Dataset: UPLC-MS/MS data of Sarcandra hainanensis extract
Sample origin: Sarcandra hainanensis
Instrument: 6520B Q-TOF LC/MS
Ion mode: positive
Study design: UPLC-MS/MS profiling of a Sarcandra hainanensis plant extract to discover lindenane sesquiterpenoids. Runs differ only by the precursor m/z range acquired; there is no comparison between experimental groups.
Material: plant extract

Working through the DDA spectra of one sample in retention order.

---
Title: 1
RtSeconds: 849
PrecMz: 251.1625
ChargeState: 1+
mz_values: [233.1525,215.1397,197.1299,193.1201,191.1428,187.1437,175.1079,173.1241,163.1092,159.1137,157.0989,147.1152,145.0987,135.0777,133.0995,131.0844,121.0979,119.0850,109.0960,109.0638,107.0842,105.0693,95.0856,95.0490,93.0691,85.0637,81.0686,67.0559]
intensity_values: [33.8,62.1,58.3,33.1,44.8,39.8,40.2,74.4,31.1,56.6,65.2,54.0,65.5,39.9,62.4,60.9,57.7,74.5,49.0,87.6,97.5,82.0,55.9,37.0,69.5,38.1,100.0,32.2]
ann: ["C15H21O2+ (H2O lost)",null,"C15H17+ (3 H2O lost)","C12H17O2+ (C3H6O lost)","C13H19O+ (C2H4O2 lost)",null,null,null,null,null,"C12H13+ (C3H10O3 lost)","C11H15+",null,null,null,null,null,"C9H11+",null,"C7H9O+","C8H11+","C8H9+","C7H11+","C6H7O+","C7H9+","C5H9O+","C6H9+",null]
Assignment: C15H23O3+; most likely C15H22O3 as [M+H]+. No structure assigned.

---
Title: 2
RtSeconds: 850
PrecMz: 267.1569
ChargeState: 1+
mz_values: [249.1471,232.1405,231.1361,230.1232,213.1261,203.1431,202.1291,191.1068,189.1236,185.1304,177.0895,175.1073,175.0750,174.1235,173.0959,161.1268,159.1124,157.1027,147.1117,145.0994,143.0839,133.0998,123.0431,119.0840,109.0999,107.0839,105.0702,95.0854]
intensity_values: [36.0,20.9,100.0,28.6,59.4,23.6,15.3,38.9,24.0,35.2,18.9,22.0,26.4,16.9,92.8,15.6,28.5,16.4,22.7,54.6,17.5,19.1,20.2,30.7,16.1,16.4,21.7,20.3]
ann: ["C15H21O3+ (H2O lost)",null,"C15H19O2+ (2 H2O lost)",null,"C15H17O+ (3 H2O lost)","C14H19O+ (CH2O2 + H2O lost)",null,"C12H15O2+ (C3H8O2 lost)",null,"C14H17+ (CH6O4 lost)","C11H13O2+ (C4H10O2 lost)",null,null,null,"C12H13O+ (C3H10O3 lost)",null,null,null,null,null,"C11H11+",null,"C7H7O2+","C9H11+","C8H13+","C8H11+","C8H9+","C7H11+"]
Assignment: C15H23O4+; most likely C15H22O4 as [M+H]+. No structure assigned.
Structure candidates for C15H22O4 [M+H]+, most likely first: CC1=C2CC3C(CCC3(C)O)C(C)(O)CC2OC1=O: 0.40 | other: 0.60

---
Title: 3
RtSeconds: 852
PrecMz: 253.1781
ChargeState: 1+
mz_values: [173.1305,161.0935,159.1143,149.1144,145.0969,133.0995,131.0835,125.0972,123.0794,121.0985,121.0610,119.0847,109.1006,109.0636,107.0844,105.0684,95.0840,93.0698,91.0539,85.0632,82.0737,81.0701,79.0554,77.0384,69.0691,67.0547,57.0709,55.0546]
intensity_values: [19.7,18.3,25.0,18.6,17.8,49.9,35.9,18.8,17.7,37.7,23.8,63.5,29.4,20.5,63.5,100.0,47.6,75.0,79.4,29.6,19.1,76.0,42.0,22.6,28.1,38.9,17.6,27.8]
ann: ["C13H17+ (C2H8O3 lost)",null,null,null,null,null,null,null,"C8H11O+",null,null,"C9H11+","C8H13+","C7H9O+","C8H11+","C8H9+","C7H11+","C7H9+","C7H7+","C5H9O+",null,"C6H9+",null,"C6H5+","C5H9+","C5H7+","C4H9+","C4H7+"]
Assignment: C15H25O3+; most likely C15H24O3 as [M+H]+. No structure assigned.

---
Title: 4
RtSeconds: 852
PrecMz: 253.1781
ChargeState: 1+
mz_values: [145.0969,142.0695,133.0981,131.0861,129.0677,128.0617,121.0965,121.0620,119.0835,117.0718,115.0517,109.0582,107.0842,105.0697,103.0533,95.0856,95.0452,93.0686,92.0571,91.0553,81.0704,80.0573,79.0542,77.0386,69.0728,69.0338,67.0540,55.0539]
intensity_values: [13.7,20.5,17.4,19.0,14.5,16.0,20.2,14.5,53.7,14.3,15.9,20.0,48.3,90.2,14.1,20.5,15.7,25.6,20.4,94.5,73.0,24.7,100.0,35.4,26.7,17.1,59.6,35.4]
ann: [null,null,null,null,null,null,null,null,"C9H11+",null,null,null,"C8H11+","C8H9+","C8H7+","C7H11+",null,"C7H9+",null,"C7H7+","C6H9+",null,"C6H7+","C6H5+",null,"C4H5O+","C5H7+","C4H7+"]
Assignment: C15H25O3+; most likely C15H24O3 as [M+H]+. No structure assigned.

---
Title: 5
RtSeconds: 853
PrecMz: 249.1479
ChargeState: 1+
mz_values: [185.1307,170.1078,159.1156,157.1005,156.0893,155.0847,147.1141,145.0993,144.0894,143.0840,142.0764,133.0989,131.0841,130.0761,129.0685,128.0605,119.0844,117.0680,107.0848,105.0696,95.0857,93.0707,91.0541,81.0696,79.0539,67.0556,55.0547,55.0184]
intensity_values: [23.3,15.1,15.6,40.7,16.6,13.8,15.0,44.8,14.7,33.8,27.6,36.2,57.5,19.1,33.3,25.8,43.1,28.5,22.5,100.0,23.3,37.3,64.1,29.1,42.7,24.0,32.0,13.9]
ann: ["C14H17+ (CH2O2 + H2O lost)",null,"C12H15+ (C3H6O3 lost)","C12H13+ (C3H8O3 lost)",null,"C12H11+ (C3H10O3 lost)",null,null,null,"C11H11+",null,null,null,null,null,null,"C9H11+","C9H9+","C8H11+","C8H9+","C7H11+","C7H9+","C7H7+","C6H9+","C6H7+",null,"C4H7+","C3H3O+"]
Assignment: Composition C15H21O3+; not identified further.

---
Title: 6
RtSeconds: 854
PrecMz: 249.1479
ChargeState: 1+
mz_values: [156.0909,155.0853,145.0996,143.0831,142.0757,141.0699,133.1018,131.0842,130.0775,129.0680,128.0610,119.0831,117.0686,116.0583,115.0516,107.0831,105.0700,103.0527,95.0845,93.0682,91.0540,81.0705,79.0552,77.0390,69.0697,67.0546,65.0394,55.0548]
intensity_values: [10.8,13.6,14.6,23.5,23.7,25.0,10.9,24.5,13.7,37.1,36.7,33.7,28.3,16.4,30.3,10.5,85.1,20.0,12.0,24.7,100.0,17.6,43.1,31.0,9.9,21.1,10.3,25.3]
ann: [null,"C12H11+ (C3H10O3 lost)",null,null,null,null,null,null,null,null,null,null,"C9H9+",null,null,null,"C8H9+","C8H7+","C7H11+","C7H9+","C7H7+","C6H9+","C6H7+","C6H5+","C5H9+","C5H7+","C5H5+","C4H7+"]
Assignment: Composition C15H21O3+; not identified further.

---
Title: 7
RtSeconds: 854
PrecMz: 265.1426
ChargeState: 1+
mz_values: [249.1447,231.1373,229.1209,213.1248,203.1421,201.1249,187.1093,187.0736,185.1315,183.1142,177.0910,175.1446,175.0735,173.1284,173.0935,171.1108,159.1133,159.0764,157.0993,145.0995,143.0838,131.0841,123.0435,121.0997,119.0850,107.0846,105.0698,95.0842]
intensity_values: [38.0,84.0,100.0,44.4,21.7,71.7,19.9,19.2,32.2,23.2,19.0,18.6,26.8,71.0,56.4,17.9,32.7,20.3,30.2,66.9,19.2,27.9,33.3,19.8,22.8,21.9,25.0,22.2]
ann: [null,null,"C15H17O2+ (2 H2O lost)",null,"C14H19O+ (CH2O3 lost)","C14H17O+ (CH2O2 + H2O lost)","C13H15O+ (C2H6O3 lost)","C12H11O2+ (C3H10O2 lost)","C14H17+ (CH4O4 lost)","C14H15+ (CH6O4 lost)","C11H13O2+ (C4H8O2 lost)",null,"C11H11O2+ (C4H10O2 lost)",null,"C12H13O+ (C3H8O3 lost)",null,null,null,"C12H13+",null,"C11H11+",null,"C7H7O2+",null,"C9H11+","C8H11+","C8H9+","C7H11+"]
Assignment: C15H21O4+; most likely C15H20O4 as [M+H]+. No structure assigned.

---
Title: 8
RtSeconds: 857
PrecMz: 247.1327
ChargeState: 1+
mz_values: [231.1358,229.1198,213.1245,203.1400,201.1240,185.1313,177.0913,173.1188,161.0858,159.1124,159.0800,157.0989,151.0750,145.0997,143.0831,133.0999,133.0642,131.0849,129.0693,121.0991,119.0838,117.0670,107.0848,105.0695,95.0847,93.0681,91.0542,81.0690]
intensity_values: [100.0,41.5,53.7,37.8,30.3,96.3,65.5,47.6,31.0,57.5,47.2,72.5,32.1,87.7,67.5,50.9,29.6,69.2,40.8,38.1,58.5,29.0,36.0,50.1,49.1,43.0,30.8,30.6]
ann: [null,"C15H17O2+ (H2O lost)",null,null,null,"C14H17+ (CH2O3 lost)",null,null,null,null,"C11H11O+ (C4H8O2 lost)","C12H13+ (C3H6O3 lost)","C9H11O2+ (C6H8O lost)",null,null,null,null,null,null,null,"C9H11+",null,"C8H11+","C8H9+","C7H11+","C7H9+","C7H7+","C6H9+"]
Assignment: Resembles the [M+H]+ spectrum of parthenolide (C=C1C(=O)OC2C1CCC(C)=CCCC1(C)OC21, m/z 249.1485); the precursor differs by -H2. That gives C15H18O3 ([M+H]+). Suggests two fewer hydrogens (one more ring or double bond). The link is tentative.

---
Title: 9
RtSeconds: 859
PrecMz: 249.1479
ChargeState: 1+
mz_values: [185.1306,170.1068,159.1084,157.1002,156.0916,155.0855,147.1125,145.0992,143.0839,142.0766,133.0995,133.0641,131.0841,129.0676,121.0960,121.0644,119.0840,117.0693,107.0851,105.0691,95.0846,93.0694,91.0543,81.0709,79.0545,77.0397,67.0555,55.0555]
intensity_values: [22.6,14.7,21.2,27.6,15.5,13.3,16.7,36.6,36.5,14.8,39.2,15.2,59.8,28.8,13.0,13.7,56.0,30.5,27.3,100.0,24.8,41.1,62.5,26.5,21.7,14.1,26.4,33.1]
ann: ["C14H17+ (CH2O2 + H2O lost)",null,null,"C12H13+ (C3H8O3 lost)",null,"C12H11+ (C3H10O3 lost)",null,null,"C11H11+",null,null,"C9H9O+",null,null,null,"C8H9O+","C9H11+","C9H9+","C8H11+","C8H9+","C7H11+","C7H9+","C7H7+","C6H9+","C6H7+","C6H5+",null,null]
Assignment: Composition C15H21O3+; not identified further.

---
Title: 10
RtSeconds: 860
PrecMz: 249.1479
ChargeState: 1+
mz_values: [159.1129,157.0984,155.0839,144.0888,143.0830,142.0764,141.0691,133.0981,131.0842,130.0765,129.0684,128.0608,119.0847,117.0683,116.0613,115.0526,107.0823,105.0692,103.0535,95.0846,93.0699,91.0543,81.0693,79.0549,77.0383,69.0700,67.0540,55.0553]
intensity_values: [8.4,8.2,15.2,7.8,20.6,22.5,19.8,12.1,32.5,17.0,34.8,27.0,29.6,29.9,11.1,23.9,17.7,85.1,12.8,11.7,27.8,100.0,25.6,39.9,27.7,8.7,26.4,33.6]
ann: [null,null,"C12H11+ (C3H10O3 lost)",null,null,null,null,null,null,null,null,null,"C9H11+","C9H9+",null,"C9H7+",null,"C8H9+","C8H7+","C7H11+","C7H9+","C7H7+","C6H9+","C6H7+","C6H5+","C5H9+","C5H7+","C4H7+"]
Assignment: Composition C15H21O3+; not identified further. Likely class: Prenol lipids.

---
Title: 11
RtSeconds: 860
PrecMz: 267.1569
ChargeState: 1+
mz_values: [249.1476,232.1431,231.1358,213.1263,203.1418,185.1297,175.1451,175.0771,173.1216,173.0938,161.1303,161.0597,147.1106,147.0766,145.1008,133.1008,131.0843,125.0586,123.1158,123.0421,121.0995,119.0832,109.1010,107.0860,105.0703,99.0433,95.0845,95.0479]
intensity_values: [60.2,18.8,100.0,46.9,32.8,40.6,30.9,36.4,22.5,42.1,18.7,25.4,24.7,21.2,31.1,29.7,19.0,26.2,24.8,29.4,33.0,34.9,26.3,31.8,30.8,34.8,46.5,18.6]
ann: ["C15H21O3+ (H2O lost)",null,"C15H19O2+ (2 H2O lost)","C15H17O+ (3 H2O lost)","C14H19O+ (CH2O2 + H2O lost)",null,null,null,null,"C12H13O+ (C3H10O3 lost)","C12H17+",null,null,null,null,null,null,"C7H9O2+","C9H15+","C7H7O2+",null,null,"C8H13+","C8H11+","C8H9+","C5H7O2+","C7H11+","C6H7O+"]
Assignment: C15H23O4+; most likely C15H22O4 as [M+H]+. No structure assigned.
Structure candidates for C15H22O4 [M+H]+, most likely first: CC1=C2CC3C(CCC3(C)O)C(C)(O)CC2OC1=O: 0.06 | 4,8-Dihydroxyeudesm-7(11)-en-12,8-olide, CC1=C2CC3C(C)(O)CCCC3(C)CC2(O)OC1=O: 0.05 | CC1=C2CC3(C)C(C)CCCC3C(O)C2(O)OC1=O: 0.03 | other: 0.86

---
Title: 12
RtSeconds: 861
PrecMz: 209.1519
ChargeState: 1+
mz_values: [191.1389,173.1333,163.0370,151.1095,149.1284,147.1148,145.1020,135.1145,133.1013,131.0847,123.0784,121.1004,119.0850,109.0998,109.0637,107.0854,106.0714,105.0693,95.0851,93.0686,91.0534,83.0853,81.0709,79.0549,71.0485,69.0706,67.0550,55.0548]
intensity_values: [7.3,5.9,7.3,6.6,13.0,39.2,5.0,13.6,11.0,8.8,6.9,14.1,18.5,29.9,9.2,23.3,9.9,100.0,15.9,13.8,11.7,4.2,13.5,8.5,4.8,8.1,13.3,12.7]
ann: [null,"C13H17+ (2 H2O lost)",null,"C10H15O+ (C3H6O lost)",null,"C11H15+ (C2H6O2 lost)",null,null,null,null,"C8H11O+ (C5H10O lost)",null,"C9H11+ (C4H10O2 lost)","C8H13+","C7H9O+","C8H11+",null,"C8H9+","C7H11+","C7H9+","C7H7+","C6H11+","C6H9+","C6H7+","C4H7O+","C5H9+","C5H7+","C4H7+"]
Assignment: Composition C13H21O2+; not identified further.

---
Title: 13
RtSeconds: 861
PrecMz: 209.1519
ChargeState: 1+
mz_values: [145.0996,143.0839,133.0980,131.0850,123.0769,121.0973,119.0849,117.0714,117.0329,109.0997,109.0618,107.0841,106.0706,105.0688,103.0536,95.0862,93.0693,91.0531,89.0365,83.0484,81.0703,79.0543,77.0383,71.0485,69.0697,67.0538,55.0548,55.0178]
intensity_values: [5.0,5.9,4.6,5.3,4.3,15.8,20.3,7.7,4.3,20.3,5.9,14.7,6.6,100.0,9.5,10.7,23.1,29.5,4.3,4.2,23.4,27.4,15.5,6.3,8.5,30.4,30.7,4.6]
ann: [null,"C11H11+ (C2H10O2 lost)",null,null,null,null,"C9H11+ (C4H10O2 lost)",null,null,"C8H13+",null,"C8H11+",null,"C8H9+","C8H7+","C7H11+","C7H9+","C7H7+",null,"C5H7O+","C6H9+","C6H7+","C6H5+","C4H7O+","C5H9+","C5H7+","C4H7+","C3H3O+"]
Assignment: C13H21O2+; most likely C13H20O2 as [M+H]+. No structure assigned.

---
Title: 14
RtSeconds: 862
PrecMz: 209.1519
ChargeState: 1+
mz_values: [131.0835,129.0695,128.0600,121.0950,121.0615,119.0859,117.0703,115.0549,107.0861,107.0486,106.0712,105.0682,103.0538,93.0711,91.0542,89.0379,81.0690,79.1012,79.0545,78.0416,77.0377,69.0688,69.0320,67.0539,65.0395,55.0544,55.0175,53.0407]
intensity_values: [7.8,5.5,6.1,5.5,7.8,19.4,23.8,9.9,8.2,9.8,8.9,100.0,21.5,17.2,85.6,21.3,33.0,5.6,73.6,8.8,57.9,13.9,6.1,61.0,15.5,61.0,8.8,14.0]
ann: [null,null,null,null,null,"C9H11+ (C4H10O2 lost)",null,null,"C8H11+","C7H7O+",null,"C8H9+","C8H7+",null,"C7H7+","C7H5+","C6H9+",null,"C6H7+",null,"C6H5+","C5H9+","C4H5O+","C5H7+","C5H5+","C4H7+","C3H3O+",null]
Assignment: Composition C13H21O2+; not identified further.

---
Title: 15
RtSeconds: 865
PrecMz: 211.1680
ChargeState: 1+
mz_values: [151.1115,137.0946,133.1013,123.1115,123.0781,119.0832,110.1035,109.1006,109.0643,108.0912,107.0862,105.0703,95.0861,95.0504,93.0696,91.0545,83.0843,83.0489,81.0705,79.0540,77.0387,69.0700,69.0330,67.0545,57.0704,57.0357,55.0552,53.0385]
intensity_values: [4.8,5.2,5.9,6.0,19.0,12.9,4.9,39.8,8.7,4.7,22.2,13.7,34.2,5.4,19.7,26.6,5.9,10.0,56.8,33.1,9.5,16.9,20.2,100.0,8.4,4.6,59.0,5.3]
ann: ["C10H15O+ (C3H8O lost)","C9H13O+ (C4H10O lost)",null,null,null,null,null,"C8H13+","C7H9O+",null,"C8H11+","C8H9+","C7H11+",null,"C7H9+","C7H7+","C6H11+","C5H7O+","C6H9+","C6H7+","C6H5+","C5H9+","C4H5O+","C5H7+","C4H9+",null,"C4H7+","C4H5+"]
Assignment: Composition C13H23O2+; not identified further.

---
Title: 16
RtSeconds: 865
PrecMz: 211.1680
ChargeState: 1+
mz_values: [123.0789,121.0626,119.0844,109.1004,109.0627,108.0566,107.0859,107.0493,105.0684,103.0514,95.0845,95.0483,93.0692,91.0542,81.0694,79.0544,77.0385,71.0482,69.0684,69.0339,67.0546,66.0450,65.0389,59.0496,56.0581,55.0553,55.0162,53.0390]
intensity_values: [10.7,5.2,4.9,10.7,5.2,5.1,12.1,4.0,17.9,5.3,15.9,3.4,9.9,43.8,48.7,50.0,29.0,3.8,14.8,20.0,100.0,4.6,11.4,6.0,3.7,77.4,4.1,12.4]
ann: ["C8H11O+ (C5H12O lost)",null,null,"C8H13+","C7H9O+",null,"C8H11+","C7H7O+","C8H9+",null,"C7H11+",null,"C7H9+","C7H7+","C6H9+","C6H7+","C6H5+",null,"C5H9+","C4H5O+","C5H7+",null,"C5H5+","C3H7O+",null,"C4H7+","C3H3O+","C4H5+"]
Assignment: Composition C13H23O2+; not identified further.

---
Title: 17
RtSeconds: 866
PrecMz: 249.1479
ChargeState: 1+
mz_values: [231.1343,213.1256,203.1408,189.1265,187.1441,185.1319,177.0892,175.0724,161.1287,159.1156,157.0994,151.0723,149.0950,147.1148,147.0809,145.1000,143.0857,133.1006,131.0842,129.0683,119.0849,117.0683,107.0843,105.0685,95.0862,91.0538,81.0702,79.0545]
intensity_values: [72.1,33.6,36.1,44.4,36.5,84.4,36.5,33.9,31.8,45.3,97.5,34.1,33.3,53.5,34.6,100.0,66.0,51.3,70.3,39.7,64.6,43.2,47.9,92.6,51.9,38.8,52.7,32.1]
ann: [null,"C15H17O+ (2 H2O lost)","C14H19O+ (CH2O2 lost)","C13H17O+ (C2H4O2 lost)",null,"C14H17+ (CH2O2 + H2O lost)","C11H13O2+ (C4H8O lost)",null,null,"C12H15+ (C3H6O3 lost)","C12H13+ (C3H8O3 lost)",null,"C10H13O+","C11H15+","C10H11O+",null,"C11H11+",null,null,null,"C9H11+","C9H9+","C8H11+","C8H9+","C7H11+","C7H7+","C6H9+","C6H7+"]
Assignment: Composition C15H21O3+; not identified further. Likely class: Prenol lipids.

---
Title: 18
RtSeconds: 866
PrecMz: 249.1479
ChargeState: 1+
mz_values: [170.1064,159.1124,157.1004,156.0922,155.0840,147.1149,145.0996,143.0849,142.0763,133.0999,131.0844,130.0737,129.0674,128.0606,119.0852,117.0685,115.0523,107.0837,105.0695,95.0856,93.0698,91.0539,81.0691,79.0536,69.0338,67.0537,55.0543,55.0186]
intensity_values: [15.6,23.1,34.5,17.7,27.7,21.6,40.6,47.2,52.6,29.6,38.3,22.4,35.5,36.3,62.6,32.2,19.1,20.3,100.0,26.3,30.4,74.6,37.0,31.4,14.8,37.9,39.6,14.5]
ann: [null,null,"C12H13+ (C3H8O3 lost)",null,"C12H11+ (C3H10O3 lost)","C11H15+",null,"C11H11+",null,null,null,null,null,null,"C9H11+","C9H9+","C9H7+","C8H11+","C8H9+","C7H11+","C7H9+","C7H7+","C6H9+","C6H7+","C4H5O+","C5H7+","C4H7+","C3H3O+"]
Assignment: Composition C15H21O3+; not identified further. Likely class: Prenol lipids.

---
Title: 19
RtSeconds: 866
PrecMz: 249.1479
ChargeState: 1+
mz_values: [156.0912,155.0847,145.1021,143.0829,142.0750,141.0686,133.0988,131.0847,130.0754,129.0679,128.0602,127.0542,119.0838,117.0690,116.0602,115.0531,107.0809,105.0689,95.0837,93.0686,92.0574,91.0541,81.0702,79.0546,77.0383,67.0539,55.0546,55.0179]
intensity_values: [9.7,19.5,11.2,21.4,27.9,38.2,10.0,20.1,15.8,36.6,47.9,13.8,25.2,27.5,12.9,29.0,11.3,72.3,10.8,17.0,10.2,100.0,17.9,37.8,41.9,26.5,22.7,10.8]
ann: [null,"C12H11+ (C3H10O3 lost)",null,null,null,null,null,null,null,null,null,"C10H7+","C9H11+","C9H9+",null,"C9H7+",null,"C8H9+","C7H11+","C7H9+",null,"C7H7+","C6H9+","C6H7+","C6H5+","C5H7+","C4H7+","C3H3O+"]
Assignment: Composition C15H21O3+; not identified further.

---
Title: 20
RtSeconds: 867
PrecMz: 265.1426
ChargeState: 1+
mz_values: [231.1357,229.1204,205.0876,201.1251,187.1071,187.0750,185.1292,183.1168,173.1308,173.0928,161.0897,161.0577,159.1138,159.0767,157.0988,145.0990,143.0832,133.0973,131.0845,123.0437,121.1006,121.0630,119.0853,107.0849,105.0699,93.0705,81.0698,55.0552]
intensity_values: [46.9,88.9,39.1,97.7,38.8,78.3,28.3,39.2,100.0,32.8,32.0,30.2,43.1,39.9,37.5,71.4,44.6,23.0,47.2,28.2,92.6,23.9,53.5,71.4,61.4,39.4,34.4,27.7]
ann: [null,"C15H17O2+ (2 H2O lost)",null,"C14H17O+ (CH2O2 + H2O lost)",null,"C12H11O2+ (C3H10O2 lost)",null,"C14H15+ (CH6O4 lost)","C13H17+ (C2H4O4 lost)",null,null,"C10H9O2+",null,null,null,null,null,null,null,"C7H7O2+",null,"C8H9O+","C9H11+","C8H11+","C8H9+","C7H9+","C6H9+","C4H7+"]
Assignment: C15H21O4+; most likely C15H20O4 as [M+H]+. No structure assigned.
Structure candidates for C15H20O4 [M+H]+, most likely first: C=C1C(=O)OCC1CC=C(C)CC1CC(C)C(=O)O1: 0.10 | CC1=CCCC(C)C(=O)C=C2C(C)C(=O)OC2(O)C1: 0.05 | C=C1CCCC2(C)CC3(OO)OC(=O)C(C)=C3CC12: 0.04 | other: 0.81

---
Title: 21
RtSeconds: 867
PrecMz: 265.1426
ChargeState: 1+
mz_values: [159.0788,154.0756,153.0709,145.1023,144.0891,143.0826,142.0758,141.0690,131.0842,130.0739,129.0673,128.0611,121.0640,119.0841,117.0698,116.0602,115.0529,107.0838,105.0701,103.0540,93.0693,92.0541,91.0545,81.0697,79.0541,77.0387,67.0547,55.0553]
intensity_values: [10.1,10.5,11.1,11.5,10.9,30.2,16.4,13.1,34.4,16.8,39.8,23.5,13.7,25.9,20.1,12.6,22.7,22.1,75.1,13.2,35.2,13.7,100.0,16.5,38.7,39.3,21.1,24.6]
ann: ["C11H11O+",null,null,null,null,null,null,"C11H9+",null,null,null,null,"C8H9O+","C9H11+","C9H9+",null,"C9H7+","C8H11+","C8H9+","C8H7+","C7H9+",null,"C7H7+","C6H9+","C6H7+","C6H5+","C5H7+","C4H7+"]
Assignment: C15H21O4+; most likely C15H20O4 as [M+H]+. No structure assigned. Likely class: Prenol lipids.
Structure candidates for C15H20O4 [M+H]+, most likely first: C=C1C(=O)OCC1CC=C(C)CC1CC(C)C(=O)O1: 0.28 | other: 0.72

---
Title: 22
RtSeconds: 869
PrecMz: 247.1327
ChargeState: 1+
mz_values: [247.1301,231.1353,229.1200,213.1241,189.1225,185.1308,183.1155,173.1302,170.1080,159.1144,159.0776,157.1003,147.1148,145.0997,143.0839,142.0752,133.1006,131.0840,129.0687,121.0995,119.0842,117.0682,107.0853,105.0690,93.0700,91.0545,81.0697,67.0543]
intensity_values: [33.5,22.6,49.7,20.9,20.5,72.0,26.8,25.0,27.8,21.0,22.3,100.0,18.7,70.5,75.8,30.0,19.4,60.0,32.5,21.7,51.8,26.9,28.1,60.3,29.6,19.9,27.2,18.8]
ann: ["C15H19O3+ precursor",null,"C15H17O2+ (H2O lost)",null,null,"C14H17+ (CH2O3 lost)",null,null,null,null,null,"C12H13+ (C3H6O3 lost)",null,null,"C11H11+",null,null,null,null,null,"C9H11+","C9H9+","C8H11+","C8H9+","C7H9+","C7H7+","C6H9+","C5H7+"]
Assignment: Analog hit: parthenolide | C=C1C(=O)OC2C1CCC(C)=CCCC1(C)OC21 | [M+H-H2O]+ | delta +15.9949 | +O. That gives C15H19O3+. Probably an extra oxygen (hydroxylated or oxidized form); the site is not known. The formula is firmer than the structure.
